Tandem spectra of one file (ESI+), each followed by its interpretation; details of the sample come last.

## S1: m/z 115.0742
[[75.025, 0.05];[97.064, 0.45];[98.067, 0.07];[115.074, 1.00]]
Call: Ion C6H11O2+, likely [M+H]+ of C6H10O2; structure open. Elutes at 1.0 min.
Fragment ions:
- 97.064 = C6H9O+
- 115.074 = C6H11O2+ (precursor)
Chance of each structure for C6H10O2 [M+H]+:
- Hexane-2,5-dione, CC(=O)CCC(C)=O 18%
- 5-Hexanolide, CC1CCCC(=O)O1 4%
- Gamma-Caprolactone, CCC1CCC(=O)O1 3%
- none of these 75%

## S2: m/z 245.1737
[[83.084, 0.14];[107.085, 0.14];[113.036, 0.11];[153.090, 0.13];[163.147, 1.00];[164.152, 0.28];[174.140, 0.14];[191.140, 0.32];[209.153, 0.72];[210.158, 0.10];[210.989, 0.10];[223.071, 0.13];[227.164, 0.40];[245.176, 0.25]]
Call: The ion is C13H25O4+. Elutes at 2.8 min.
Fragment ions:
- 83.084 = C6H11+
- 107.085 = C8H11+
- 163.147 = C12H19+
- 209.153 = C13H21O2+
- 227.164 = C13H23O3+
- 245.176 = C13H25O4+ (precursor)
Chance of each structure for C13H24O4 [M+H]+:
- SCB1, CC(C)CCCCC(O)C1C(=O)OCC1CO 6%
- Brassylic acid, O=C(O)CCCCCCCCCCCC(=O)O 5%
- none of these 89%

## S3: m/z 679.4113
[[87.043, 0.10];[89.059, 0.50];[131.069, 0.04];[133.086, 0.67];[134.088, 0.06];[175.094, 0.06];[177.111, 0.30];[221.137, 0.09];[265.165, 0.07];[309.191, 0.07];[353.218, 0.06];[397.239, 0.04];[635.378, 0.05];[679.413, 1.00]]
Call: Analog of HO-PEG13-OH (OCCOCCOCCOCCOCCOCCOCCOCCOCCOCCOCCOCCOCCO); mass difference +88.0524, +C4H8O2. Formula C30H62O16, [M+H]+. The link is tentative. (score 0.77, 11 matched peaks). Elutes at 3.1 min.
Fragment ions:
- 87.043 = C4H7O2+
- 89.059 = C4H9O2+
- 131.069 = C6H11O3+
- 133.086 = C6H13O3+
- 177.111 = C8H17O4+
- 221.137 = C10H21O5+
- 265.165 = C12H25O6+
- 309.191 = C14H29O7+
- 679.413 = C30H63O16+ (precursor)

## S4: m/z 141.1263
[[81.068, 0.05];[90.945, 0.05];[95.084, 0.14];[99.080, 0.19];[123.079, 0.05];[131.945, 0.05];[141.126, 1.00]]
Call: The ion is C9H17O+. Elutes at 4.0 min.
Fragment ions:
- 81.068 = C6H9+
- 95.084 = C7H11+
- 99.080 = C6H11O+
- 141.126 = C9H17O+ (precursor)
Chance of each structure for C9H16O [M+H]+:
- 6-methyl-5-(propan-2-yl)-3,4-dihydro-2H-pyran, CC1=C(C(C)C)CCCO1 8%
- 4-methyl-2-prop-1-enyloxane, CC=CC1CC(C)CCO1 4%
- none of these 88%

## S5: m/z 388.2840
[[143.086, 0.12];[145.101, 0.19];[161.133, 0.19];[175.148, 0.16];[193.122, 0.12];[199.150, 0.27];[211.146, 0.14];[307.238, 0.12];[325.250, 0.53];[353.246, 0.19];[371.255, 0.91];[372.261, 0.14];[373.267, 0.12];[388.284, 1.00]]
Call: The ion is C24H38NO3+. Elutes at 4.6 min.
Fragment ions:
- 143.086 = C11H11+
- 145.101 = C11H13+
- 175.148 = C13H19+
- 193.122 = C12H17O2+
- 211.146 = C16H19+
- 307.238 = C23H31+
- 325.250 = C23H33O+
- 353.246 = C24H33O2+
- 371.255 = C24H35O3+
- 388.284 = C24H38NO3+ (precursor)

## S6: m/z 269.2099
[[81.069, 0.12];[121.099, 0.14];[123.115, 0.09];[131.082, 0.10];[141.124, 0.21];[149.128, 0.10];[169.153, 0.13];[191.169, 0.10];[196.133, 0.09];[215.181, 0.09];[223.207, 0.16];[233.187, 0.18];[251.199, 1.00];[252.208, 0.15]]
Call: The ion is C16H29O3+. Elutes at 5.2 min.
Fragment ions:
- 81.069 = C6H9+
- 121.099 = C9H13+
- 123.115 = C9H15+
- 233.187 = C16H25O+
- 251.199 = C16H27O2+

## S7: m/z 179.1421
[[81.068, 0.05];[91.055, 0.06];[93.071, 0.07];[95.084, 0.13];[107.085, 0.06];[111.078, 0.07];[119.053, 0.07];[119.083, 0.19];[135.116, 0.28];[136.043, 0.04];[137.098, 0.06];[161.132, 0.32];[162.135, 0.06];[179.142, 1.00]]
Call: The ion is C12H19O+. Elutes at 5.7 min.
Fragment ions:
- 91.055 = C7H7+
- 95.084 = C7H11+
- 107.085 = C8H11+
- 111.078 = C7H11O+
- 135.116 = C10H15+
- 161.132 = C12H17+
- 179.142 = C12H19O+ (precursor)
Chance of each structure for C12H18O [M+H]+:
- Quinceoxepine, C=C(C)C=CC1CC(C)=CCCO1 13%
- C=CC1(C)C(=C)OC2CCCCC21 9%
- none of these 78%

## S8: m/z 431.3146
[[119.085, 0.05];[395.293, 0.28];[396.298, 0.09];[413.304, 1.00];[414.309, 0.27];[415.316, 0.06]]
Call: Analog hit: 12-Ketolithocholic acid | CC(CCC(=O)O)C1CCC2C3CCC4CC(O)CCC4(C)C3CC(=O)C12C | [M+H-H2O]+ | delta +58.0419 | +C3H6O. Ion formula C27H43O4+. The scaffold is a hypothesis. Elutes at 6.0 min.
Fragment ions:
- 119.085 = C9H11+
- 395.293 = C27H39O2+
- 413.304 = C27H41O3+

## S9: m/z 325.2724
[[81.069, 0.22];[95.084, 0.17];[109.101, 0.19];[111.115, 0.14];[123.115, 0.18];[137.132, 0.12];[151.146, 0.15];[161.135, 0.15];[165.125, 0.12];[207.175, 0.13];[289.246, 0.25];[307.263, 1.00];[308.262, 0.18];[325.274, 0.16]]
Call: The ion is C20H37O3+. Elutes at 6.1 min.
Fragment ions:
- 81.069 = C6H9+
- 95.084 = C7H11+
- 109.101 = C8H13+
- 111.115 = C8H15+
- 123.115 = C9H15+
- 137.132 = C10H17+
- 151.146 = C11H19+
- 165.125 = C11H17O+
- 307.263 = C20H35O2+
- 325.274 = C20H37O3+ (precursor)

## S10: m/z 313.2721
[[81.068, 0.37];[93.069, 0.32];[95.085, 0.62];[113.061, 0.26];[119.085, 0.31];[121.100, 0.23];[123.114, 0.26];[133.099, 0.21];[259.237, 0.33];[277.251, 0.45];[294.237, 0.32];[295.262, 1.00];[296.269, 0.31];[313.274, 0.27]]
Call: The ion is C19H37O3+. Elutes at 6.1 min.
Fragment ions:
- 81.068 = C6H9+
- 93.069 = C7H9+
- 95.085 = C7H11+
- 119.085 = C9H11+
- 121.100 = C9H13+
- 133.099 = C10H13+
- 277.251 = C19H33O+
- 295.262 = C19H35O2+
- 313.274 = C19H37O3+ (precursor)

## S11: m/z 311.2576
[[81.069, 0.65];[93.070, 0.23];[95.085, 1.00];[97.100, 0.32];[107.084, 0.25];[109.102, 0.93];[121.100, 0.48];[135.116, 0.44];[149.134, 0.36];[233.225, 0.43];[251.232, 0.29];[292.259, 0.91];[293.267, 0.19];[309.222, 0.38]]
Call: The ion is C19H35O3+. Class: Fatty Acyls. Elutes at 6.5 min.
Fragment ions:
- 81.069 = C6H9+
- 93.070 = C7H9+
- 95.085 = C7H11+
- 97.100 = C7H13+
- 107.084 = C8H11+
- 121.100 = C9H13+
- 135.116 = C10H15+
- 233.225 = C17H29+

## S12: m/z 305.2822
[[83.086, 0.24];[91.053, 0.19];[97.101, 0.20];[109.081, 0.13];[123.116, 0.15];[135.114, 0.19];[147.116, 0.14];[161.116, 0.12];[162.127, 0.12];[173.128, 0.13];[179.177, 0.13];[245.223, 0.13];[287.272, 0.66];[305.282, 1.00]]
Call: The ion is C21H37O+. Elutes at 6.6 min.
Fragment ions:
- 83.086 = C6H11+
- 91.053 = C7H7+
- 97.101 = C7H13+
- 123.116 = C9H15+
- 147.116 = C11H15+
- 179.177 = C13H23+
- 245.223 = C18H29+
- 287.272 = C21H35+
- 305.282 = C21H37O+ (precursor)

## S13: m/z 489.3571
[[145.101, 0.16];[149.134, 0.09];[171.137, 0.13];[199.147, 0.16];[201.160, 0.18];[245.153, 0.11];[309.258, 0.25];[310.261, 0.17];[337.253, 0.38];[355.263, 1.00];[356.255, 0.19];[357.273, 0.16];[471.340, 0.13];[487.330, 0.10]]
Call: The ion is C30H49O5+. Class: Steroids and steroid derivatives. Elutes at 7.3 min.
Fragment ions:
- 145.101 = C11H13+
- 171.137 = C10H19O2+
- 199.147 = C15H19+
- 245.153 = C16H21O2+
- 309.258 = C23H33+
- 355.263 = C24H35O2+
- 471.340 = C30H47O4+
Chance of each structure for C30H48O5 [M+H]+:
- COC(=O)CCC(C)C1CCC2C3CC(OC4CCCCO4)C4CC(=O)CCC4(C)C3CCC12C 15%
- COC(=O)CCC(C)C1CCC2C3C(=O)CC4CC(OC5CCCCO5)CCC4(C)C3CCC12C 14%
- COC(=O)CCC(C)C1CCC2C3CCC4CC(=O)CCC4(C)C3CC(OC3CCCCO3)C12C 3%
- none of these 68%

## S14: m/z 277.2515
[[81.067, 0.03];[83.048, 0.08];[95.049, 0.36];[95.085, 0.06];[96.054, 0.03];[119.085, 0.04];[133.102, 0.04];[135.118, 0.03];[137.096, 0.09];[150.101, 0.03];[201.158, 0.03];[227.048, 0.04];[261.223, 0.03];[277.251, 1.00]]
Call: The ion is C19H33O+. Elutes at 7.3 min.
Fragment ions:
- 83.048 = C5H7O+
- 95.049 = C6H7O+
- 95.085 = C7H11+
- 119.085 = C9H11+
- 137.096 = C9H13O+
- 277.251 = C19H33O+ (precursor)

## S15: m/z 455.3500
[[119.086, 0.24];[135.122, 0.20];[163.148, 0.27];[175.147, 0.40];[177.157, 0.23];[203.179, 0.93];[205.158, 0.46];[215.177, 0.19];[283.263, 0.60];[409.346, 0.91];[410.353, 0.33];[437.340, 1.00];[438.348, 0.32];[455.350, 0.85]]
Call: Ion C30H47O3+, likely [M+H]+ of C30H46O3; structure open. Elutes at 7.4 min.
Fragment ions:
- 119.086 = C9H11+
- 175.147 = C13H19+
- 203.179 = C15H23+
- 205.158 = C14H21O+
- 215.177 = C16H23+
- 283.263 = C18H35O2+
- 409.346 = C29H45O+
- 437.340 = C30H45O2+
- 455.350 = C30H47O3+ (precursor)
Chance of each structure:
- Maslinic acid, CC1(C)CCC2(C(=O)O)CCC3(C)C(=CCC4C5(C)CC(O)C(O)C(C)(C)C5CCC43C)C2C1 as [M+H-H2O]+ 17%
- Hederagenin, CC1(C)CCC2(C(=O)O)CCC3(C)C(=CCC4C5(C)CCC(O)C(C)(CO)C5CCC43C)C2C1 as [M+H-H2O]+ 12%
- oleanonic acid, CC1(C)CCC2(C(=O)O)CCC3(C)C(=CCC4C5(C)CCC(=O)C(C)(C)C5CCC43C)C2C1 as [M+H]+ 10%
- C=C(C)C1CCC2(C)C(CC=C3C4CC(C)(C)CCC4(C(=O)O)CCC32C)C1(C)CCC=O as [M+H]+ 7%
- Ursonic acid, CC1CCC2(C(=O)O)CCC3(C)C(=CCC4C5(C)CCC(=O)C(C)(C)C5CCC43C)C2C1C as [M+H]+ 7%
- none of these 47%

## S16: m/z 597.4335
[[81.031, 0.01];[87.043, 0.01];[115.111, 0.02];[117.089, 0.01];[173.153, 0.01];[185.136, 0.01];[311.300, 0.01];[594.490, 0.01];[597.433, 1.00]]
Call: The ion is C32H62NaO8+. This ion alone may not settle the call. Elutes at 8.7 min.
Fragment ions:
- 81.031 = C3H6NaO+
- 87.043 = C4H7O2+
- 115.111 = C7H15O+
- 173.153 = C10H21O2+
- 597.433 = C32H62NaO8+ (precursor)

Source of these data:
Organism: Homo sapiens
Instrument: maXis
Study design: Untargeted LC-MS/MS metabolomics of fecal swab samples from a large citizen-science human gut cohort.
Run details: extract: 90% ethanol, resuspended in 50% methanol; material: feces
Study: AmericanGut3K dataset
Tags: Fecal
Repository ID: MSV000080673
